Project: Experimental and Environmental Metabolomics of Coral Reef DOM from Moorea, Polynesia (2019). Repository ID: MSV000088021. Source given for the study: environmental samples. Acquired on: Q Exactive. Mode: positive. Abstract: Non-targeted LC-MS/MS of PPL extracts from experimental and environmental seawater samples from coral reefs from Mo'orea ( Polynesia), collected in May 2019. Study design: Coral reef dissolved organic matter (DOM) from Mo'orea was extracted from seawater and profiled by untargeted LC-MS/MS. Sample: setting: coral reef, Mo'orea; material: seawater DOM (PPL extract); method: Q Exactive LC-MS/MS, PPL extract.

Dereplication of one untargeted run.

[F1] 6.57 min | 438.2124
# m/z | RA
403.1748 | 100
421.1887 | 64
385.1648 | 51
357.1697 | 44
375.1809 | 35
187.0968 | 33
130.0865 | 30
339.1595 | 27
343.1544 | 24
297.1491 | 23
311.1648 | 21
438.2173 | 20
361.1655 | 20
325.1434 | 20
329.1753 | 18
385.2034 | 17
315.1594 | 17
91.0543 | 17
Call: The ion is C22H32NO8+.
Fragment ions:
438.2173: precursor
403.1748: C22H27O7+ loss of H2O + NH3
385.1648: C22H25O6+ loss of 2 H2O + NH3
375.1809: C21H27O6+ loss of CH5NO2
361.1655: C20H25O6+ loss of C2H7NO2
357.1697: C21H25O5+ loss of CH7NO3
343.1544: C20H23O5+ loss of C2H9NO3
339.1595: C21H23O4+ loss of CH9NO4
329.1753: C20H25O4+
325.1434: C20H21O4+
315.1594: C19H23O4+
311.1648: C20H23O3+
297.1491: C19H21O3+
187.0968: C9H15O4+
91.0543: C7H7+

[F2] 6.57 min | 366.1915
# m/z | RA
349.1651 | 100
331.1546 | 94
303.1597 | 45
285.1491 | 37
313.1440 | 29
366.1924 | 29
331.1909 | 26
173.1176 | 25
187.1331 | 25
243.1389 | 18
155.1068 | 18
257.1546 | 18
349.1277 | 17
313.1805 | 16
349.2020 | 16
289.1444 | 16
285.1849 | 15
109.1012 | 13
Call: The ion is C19H28NO6+.
Fragment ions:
366.1924: precursor
349.1651: C19H25O6+ loss of NH3
331.1546: C19H23O5+ loss of H2O + NH3
313.1440: C19H21O4+ loss of 2 H2O + NH3
303.1597: C18H23O4+ loss of CH5NO2
289.1444: C17H21O4+ loss of C2H7NO2
285.1491: C18H21O3+ loss of CH7NO3
257.1546: C17H21O2+
243.1389: C16H19O2+
187.1331: C10H19O3+
173.1176: C9H17O3+
155.1068: C9H15O2+
109.1012: C8H13+

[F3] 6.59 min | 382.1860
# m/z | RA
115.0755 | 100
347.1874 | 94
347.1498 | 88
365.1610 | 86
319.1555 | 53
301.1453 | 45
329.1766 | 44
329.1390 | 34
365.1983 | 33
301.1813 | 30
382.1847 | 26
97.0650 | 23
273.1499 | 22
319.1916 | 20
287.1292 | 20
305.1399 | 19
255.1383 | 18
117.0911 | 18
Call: C19H28NO7+; most likely C19H24O7 as [M+NH4]+. No structure assigned.
Fragment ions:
382.1847: precursor
365.1610: C19H25O7+ loss of NH3
347.1498: C19H23O6+ loss of H2O + NH3
329.1390: C19H21O5+ loss of 2 H2O + NH3
255.1383: C17H19O2+
117.0911: C6H13O2+
115.0755: C6H11O2+
97.0650: C6H9O+

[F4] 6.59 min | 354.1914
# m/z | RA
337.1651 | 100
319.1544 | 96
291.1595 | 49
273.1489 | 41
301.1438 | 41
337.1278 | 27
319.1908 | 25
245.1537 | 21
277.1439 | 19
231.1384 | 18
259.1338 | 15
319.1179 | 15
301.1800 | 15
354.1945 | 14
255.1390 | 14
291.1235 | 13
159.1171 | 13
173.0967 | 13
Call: C18H28NO6+; most likely C18H24O6 as [M+NH4]+. No structure assigned.
Fragment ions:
354.1945: precursor
337.1651: C18H25O6+ loss of NH3
319.1544: C18H23O5+ loss of H2O + NH3
301.1438: C18H21O4+ loss of 2 H2O + NH3
291.1595: C17H23O4+ loss of CH5NO2
291.1235: C16H19O5+ loss of C2H9NO
277.1439: C16H21O4+ loss of C2H7NO2
273.1489: C17H21O3+ loss of CH7NO3
259.1338: C16H19O3+ loss of C2H9NO3
255.1390: C17H19O2+ loss of CH9NO4
245.1537: C16H21O2+
231.1384: C15H19O2+
173.0967: C12H13O+
159.1171: C12H15+

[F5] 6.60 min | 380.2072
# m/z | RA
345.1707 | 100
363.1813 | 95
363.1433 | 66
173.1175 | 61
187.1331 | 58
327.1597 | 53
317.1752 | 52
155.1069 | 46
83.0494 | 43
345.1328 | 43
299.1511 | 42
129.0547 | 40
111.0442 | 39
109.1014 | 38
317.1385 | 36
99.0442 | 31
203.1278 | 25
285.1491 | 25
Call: The ion is C20H30NO6+.
Fragment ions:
363.1813: C20H27O6+ loss of NH3
345.1707: C20H25O5+ loss of H2O + NH3
327.1597: C20H23O4+ loss of 2 H2O + NH3
317.1752: C19H25O4+ loss of CH5NO2
317.1385: C18H21O5+ loss of C2H9NO
299.1511: C18H21NO3+•
285.1491: C18H21O3+ loss of C2H9NO3
203.1278: C10H19O4+
187.1331: C10H19O3+
173.1175: C9H17O3+
155.1069: C9H15O2+
129.0547: C6H9O3+
111.0442: C6H7O2+
109.1014: C8H13+
99.0442: C5H7O2+
83.0494: C5H7O+

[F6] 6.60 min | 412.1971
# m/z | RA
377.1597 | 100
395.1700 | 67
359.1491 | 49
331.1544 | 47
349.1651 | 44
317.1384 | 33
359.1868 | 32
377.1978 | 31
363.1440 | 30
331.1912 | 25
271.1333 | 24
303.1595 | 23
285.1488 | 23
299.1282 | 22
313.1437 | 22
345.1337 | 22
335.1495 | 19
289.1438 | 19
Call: C20H30NO8+; most likely C20H26O8 as [M+NH4]+. No structure assigned.
Fragment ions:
395.1700: C20H27O8+ loss of NH3
377.1597: C20H25O7+ loss of H2O + NH3
363.1440: C19H23O7+ loss of CH7NO
359.1491: C20H23O6+ loss of 2 H2O + NH3
349.1651: C19H25O6+ loss of CH5NO2
345.1337: C19H21O6+ loss of CH9NO2
335.1495: C18H23O6+ loss of C2H7NO2
331.1544: C19H23O5+ loss of CH7NO3
317.1384: C18H21O5+ loss of C2H9NO3
313.1437: C19H21O4+ loss of CH9NO4
303.1595: C18H23O4+
299.1282: C18H19O4+
289.1438: C17H21O4+
285.1488: C18H21O3+
271.1333: C17H19O3+

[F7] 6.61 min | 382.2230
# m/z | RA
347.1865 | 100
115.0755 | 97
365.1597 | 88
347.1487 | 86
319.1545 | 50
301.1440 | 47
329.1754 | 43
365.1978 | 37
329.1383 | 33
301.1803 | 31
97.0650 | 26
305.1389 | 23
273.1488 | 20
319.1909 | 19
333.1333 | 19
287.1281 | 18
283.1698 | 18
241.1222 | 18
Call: C20H32NO6+; most likely C20H28O6 as [M+NH4]+. No structure assigned.
Fragment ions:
347.1865: C20H27O5+ loss of H2O + NH3
329.1754: C20H25O4+ loss of 2 H2O + NH3
319.1909: C19H27O4+ loss of CH5NO2
319.1545: C18H23O5+ loss of C2H9NO
305.1389: C17H21O5+ loss of C3H11NO
301.1803: C19H25O3+ loss of CH7NO3
301.1440: C18H21O4+ loss of C2H11NO2
287.1281: C17H19O4+ loss of C3H13NO2
283.1698: C19H23O2+ loss of CH9NO4
273.1488: C17H21O3+
115.0755: C6H11O2+
97.0650: C6H9O+

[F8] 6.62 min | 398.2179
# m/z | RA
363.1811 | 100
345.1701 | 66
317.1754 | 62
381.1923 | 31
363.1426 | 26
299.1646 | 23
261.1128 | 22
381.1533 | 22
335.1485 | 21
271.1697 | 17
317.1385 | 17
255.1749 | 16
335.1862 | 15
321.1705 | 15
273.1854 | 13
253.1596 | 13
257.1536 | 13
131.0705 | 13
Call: C20H32NO7+; most likely C20H28O7 as [M+NH4]+. No structure assigned.
Fragment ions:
381.1923: C20H29O7+ loss of NH3
363.1811: C20H27O6+ loss of H2O + NH3
345.1701: C20H25O5+ loss of 2 H2O + NH3
335.1862: C19H27O5+ loss of CH5NO2
335.1485: C18H23O6+ loss of C2H9NO
321.1705: C18H25O5+ loss of C2H7NO2
317.1754: C19H25O4+ loss of CH7NO3
317.1385: C18H21O5+ loss of C2H11NO2
299.1646: C19H23O3+ loss of CH9NO4
273.1854: C18H25O2+
271.1697: C18H23O2+
257.1536: C17H21O2+
255.1749: C18H23O+
253.1596: C18H21O+
131.0705: C6H11O3+

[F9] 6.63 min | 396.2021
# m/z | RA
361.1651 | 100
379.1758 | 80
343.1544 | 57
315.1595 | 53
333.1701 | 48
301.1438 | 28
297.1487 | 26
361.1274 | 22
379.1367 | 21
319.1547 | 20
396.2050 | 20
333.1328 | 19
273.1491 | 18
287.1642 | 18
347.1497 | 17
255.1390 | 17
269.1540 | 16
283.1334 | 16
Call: C20H30NO7+; most likely C20H26O7 as [M+NH4]+. No structure assigned.
Fragment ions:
396.2050: precursor
379.1758: C20H27O7+ loss of NH3
361.1651: C20H25O6+ loss of H2O + NH3
347.1497: C19H23O6+ loss of CH7NO
343.1544: C20H23O5+ loss of 2 H2O + NH3
333.1701: C19H25O5+ loss of CH5NO2
333.1328: C18H21O6+ loss of C2H9NO
319.1547: C18H23O5+ loss of C2H7NO2
315.1595: C19H23O4+ loss of CH7NO3
301.1438: C18H21O4+ loss of C2H9NO3
297.1487: C19H21O3+ loss of CH9NO4
287.1642: C18H23O3+
283.1334: C18H19O3+
273.1491: C17H21O3+
269.1540: C18H21O2+
255.1390: C17H19O2+

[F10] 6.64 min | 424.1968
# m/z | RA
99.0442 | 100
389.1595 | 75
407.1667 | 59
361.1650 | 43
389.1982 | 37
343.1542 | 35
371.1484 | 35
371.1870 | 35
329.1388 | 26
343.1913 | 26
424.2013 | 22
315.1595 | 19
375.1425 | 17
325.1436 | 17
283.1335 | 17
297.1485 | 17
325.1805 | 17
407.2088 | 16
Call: C21H30NO8+; most likely C21H26O8 as [M+NH4]+. No structure assigned.
Fragment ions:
424.2013: precursor
389.1595: C21H25O7+ loss of H2O + NH3
371.1484: C21H23O6+ loss of 2 H2O + NH3
361.1650: C20H25O6+ loss of CH5NO2
343.1542: C20H23O5+ loss of CH7NO3
329.1388: C19H21O5+ loss of C2H9NO3
325.1436: C20H21O4+ loss of CH9NO4
315.1595: C19H23O4+
297.1485: C19H21O3+
283.1335: C18H19O3+
99.0442: C5H7O2+

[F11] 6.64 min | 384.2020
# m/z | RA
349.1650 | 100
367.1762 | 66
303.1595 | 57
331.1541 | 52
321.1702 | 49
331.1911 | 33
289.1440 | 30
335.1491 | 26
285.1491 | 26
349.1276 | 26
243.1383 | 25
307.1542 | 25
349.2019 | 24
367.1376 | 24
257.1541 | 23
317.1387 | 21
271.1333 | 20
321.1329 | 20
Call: C19H30NO7+; most likely C19H26O7 as [M+NH4]+. No structure assigned.
Fragment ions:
367.1762: C19H27O7+ loss of NH3
349.1650: C19H25O6+ loss of H2O + NH3
335.1491: C18H23O6+ loss of CH7NO
331.1541: C19H23O5+ loss of 2 H2O + NH3
321.1702: C18H25O5+ loss of CH5NO2
321.1329: C17H21O6+ loss of C2H9NO
317.1387: C18H21O5+ loss of CH9NO2
307.1542: C17H23O5+ loss of C2H7NO2
303.1595: C18H23O4+ loss of CH7NO3
289.1440: C17H21O4+ loss of C2H9NO3
285.1491: C18H21O3+ loss of CH9NO4
271.1333: C17H19O3+
257.1541: C17H21O2+
243.1383: C16H19O2+

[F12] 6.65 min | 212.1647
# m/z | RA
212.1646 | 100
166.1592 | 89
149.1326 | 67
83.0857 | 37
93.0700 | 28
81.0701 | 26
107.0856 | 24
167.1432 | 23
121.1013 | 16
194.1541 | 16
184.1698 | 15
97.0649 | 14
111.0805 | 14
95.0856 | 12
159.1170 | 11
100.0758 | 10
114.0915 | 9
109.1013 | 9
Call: The ion is C12H22NO2+.
Fragment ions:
212.1646: precursor
194.1541: C12H20NO+ loss of H2O
184.1698: C11H22NO+ loss of CO
167.1432: C11H19O+ loss of CH3NO
166.1592: C11H20N+ loss of CH2O2
159.1170: C12H15+ loss of 2 H2O + NH3
149.1326: C11H17+ loss of CH5NO2
121.1013: C9H13+ loss of C3H9NO2
114.0915: C6H12NO+ loss of C6H10O
111.0805: C7H11O+
109.1013: C8H13+
107.0856: C8H11+
100.0758: C5H10NO+
97.0649: C6H9O+
95.0856: C7H11+
93.0700: C7H9+
83.0857: C6H11+
81.0701: C6H9+
